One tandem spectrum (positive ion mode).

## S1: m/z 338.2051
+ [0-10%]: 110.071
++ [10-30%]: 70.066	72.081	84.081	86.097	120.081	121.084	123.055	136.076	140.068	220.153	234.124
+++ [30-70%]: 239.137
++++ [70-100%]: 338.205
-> Peaks explained: 239.137 C10H20N2NaO3+, 140.068 C5H11NNaO2+, 136.076 C8H10NO+, 123.055 C6H7N2O+, 86.097 C5H12N+, 72.081 C4H10N+. Likely formula C15H29N3O4 ([M+Na]+, ion C15H29N3NaO4+). Confidence 0.93. Observed at 1.6 min.
Structure candidates for C15H29N3O4 [M+Na]+, most likely first: CC(C)C(N)C(=O)NC(C(=O)NC(C(=O)O)C(C)C)C(C)C, p=0.10 | other, p=0.90

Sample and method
Sample origin: Mus musculus
Instrument: Q Exactive
Material: feces
Strain: C57BL/6N
Method: C18 UHPLC, Q Exactive, positive mode
Data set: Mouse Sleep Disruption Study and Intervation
Keywords: Sleep Disruption
